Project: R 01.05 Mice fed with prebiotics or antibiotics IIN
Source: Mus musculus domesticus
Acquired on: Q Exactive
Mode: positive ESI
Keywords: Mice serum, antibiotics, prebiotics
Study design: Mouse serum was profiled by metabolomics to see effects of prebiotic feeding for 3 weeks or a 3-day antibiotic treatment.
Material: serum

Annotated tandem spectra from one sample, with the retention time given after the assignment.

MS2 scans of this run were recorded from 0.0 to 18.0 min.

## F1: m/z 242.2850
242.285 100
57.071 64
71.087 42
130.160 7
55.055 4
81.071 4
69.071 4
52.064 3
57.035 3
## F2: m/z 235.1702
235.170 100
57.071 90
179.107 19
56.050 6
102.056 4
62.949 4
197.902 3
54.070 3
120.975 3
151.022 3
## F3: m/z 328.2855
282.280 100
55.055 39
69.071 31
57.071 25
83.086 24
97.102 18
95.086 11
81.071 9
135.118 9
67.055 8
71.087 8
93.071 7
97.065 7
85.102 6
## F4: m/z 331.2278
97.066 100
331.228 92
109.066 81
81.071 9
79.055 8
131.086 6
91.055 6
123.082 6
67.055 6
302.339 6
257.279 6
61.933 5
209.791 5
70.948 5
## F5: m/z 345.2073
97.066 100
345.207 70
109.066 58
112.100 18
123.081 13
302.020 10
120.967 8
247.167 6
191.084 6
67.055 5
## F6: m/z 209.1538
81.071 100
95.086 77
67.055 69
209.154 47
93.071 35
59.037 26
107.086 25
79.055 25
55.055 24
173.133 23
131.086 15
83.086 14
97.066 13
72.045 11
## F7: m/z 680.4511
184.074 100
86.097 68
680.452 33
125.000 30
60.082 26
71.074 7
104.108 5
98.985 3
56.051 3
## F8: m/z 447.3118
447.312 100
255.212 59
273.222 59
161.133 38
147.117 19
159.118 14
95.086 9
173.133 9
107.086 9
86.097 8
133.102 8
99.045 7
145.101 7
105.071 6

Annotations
F1 (242.2850): Composition C16H36N+; not identified further. Likely class: Organonitrogen compounds. RT 7.3 min.
Assigned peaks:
- m/z 242.285 precursor
- m/z 130.160 C8H20N+
- m/z 71.087 C5H11+
- m/z 69.071 C5H9+
- m/z 57.071 C4H9+
- m/z 55.055 C4H7+
F2 (235.1702): Likely formula C15H22O2 ([M+H]+, ion C15H23O2+). Confidence 0.95. RT 11.2 min.
Chance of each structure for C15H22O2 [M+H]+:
- 3,5-Ditert-butyl-4-hydroxybenzaldehyde, CC(C)(C)c1cc(C=O)cc(C(C)(C)C)c1O 0.46
- 3,5-Di-tert-butylsalicylaldehyde, CC(C)(C)c1cc(C=O)c(O)c(C(C)(C)C)c1 0.06
- none of these 0.48
Assigned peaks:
- m/z 235.170 precursor
- m/z 179.107 C11H15O2+ (loss of C4H8)
- m/z 57.071 C4H9+
F3 (328.2855): Level 3: related to *NCC(=O)O with * = one 18:1 alkyl chain, with +O -CH2 (+1.9793 Da). 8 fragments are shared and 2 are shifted. That gives C19H37NO3 ([M+H]+). The formula is firmer than the structure. RT 13.4 min.
Assigned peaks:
- m/z 282.280 C18H36NO+ (loss of CH2O2)
- m/z 97.102 C7H13+
- m/z 85.102 C6H13+
- m/z 83.086 C6H11+
- m/z 71.087 C5H11+
- m/z 69.071 C5H9+
- m/z 57.071 C4H9+
- m/z 55.055 C4H7+
F4 (331.2278): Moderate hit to 21-hydroxyprogesterone64-85-7, OCC(=O)C1CCC2C3CCC4=CC(=O)CCC4(C)C3CCC12C; C21H30O3 as [M+H]+. The formula is firmer than the structure. The isomer testosterone acetate (CC(=O)OC1CCC2C3CCC4=CC(=O)CCC4(C)C3CCC12C) fits about as well. Compound class: Steroids and steroid derivatives. RT 8.0 min.
Assigned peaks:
- m/z 331.228 precursor
- m/z 131.086 C10H11+
- m/z 123.082 C8H11O+
- m/z 109.066 C7H9O+
- m/z 97.066 C6H9O+
- m/z 91.055 C7H7+
- m/z 81.071 C6H9+
- m/z 79.055 C6H7+
- m/z 67.055 C5H7+
F5 (345.2073): Likely formula C21H28O4 ([M+H]+, ion C21H29O4+). Confidence 0.90. RT 7.6 min.
Chance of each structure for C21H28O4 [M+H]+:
- CC12CCC(=O)C=C1CCC1C2CCC2(C=O)C(C(=O)CO)CCC12 0.10
- CC(=O)OC1C(=O)CC2C3CCC4=CC(=O)CCC4(C)C3CCC12C 0.08
- CC12CCC(=O)C=C1CCC1C2CCC2(C)C(C(=O)C(=O)O)CCC12 0.08
- CC12CCC(=O)C=C1CCC1C2CCC2(C)C1CC1OC12C(=O)CO 0.07
- CC12CCC(=O)C=C1CCC1C2CCC2(C)C1CC1OCC(=O)C12O 0.05
- none of these 0.62
Assigned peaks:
- m/z 345.207 precursor
- m/z 123.081 C8H11O+
- m/z 109.066 C7H9O+
- m/z 97.066 C6H9O+
- m/z 67.055 C5H7+
F6 (209.1538): Composition C13H21O2+; not identified further. Confidence 1.00. RT 14.6 min.
Assigned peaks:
- m/z 209.154 precursor
- m/z 173.133 C13H17+ (loss of 2 H2O)
- m/z 131.086 C10H11+ (loss of C3H10O2)
- m/z 107.086 C8H11+
- m/z 97.066 C6H9O+
- m/z 95.086 C7H11+
- m/z 93.071 C7H9+
- m/z 83.086 C6H11+
- m/z 81.071 C6H9+
- m/z 79.055 C6H7+
- m/z 67.055 C5H7+
- m/z 55.055 C4H7+
F7 (680.4511): Composition C34H67NO10P+; not identified further. Likely class: Glycerophospholipids. RT 12.3 min.
Assigned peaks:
- m/z 680.452 precursor
- m/z 184.074 C5H15NO4P+
- m/z 125.000 C2H6O4P+
- m/z 104.108 C5H14NO+
- m/z 86.097 C5H12N+
- m/z 60.082 C3H10N+
F8 (447.3118): Formula only (level 4): ion C27H43O5+; adduct uncertain. RT 12.0 min.
Assigned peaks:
- m/z 447.312 precursor
- m/z 273.222 C19H29O+
- m/z 255.212 C19H27+
- m/z 173.133 C13H17+
- m/z 161.133 C12H17+
- m/z 159.118 C12H15+
- m/z 147.117 C11H15+
- m/z 145.101 C11H13+
- m/z 133.102 C10H13+
- m/z 107.086 C8H11+
- m/z 105.071 C8H9+
- m/z 99.045 C5H7O2+
- m/z 95.086 C7H11+
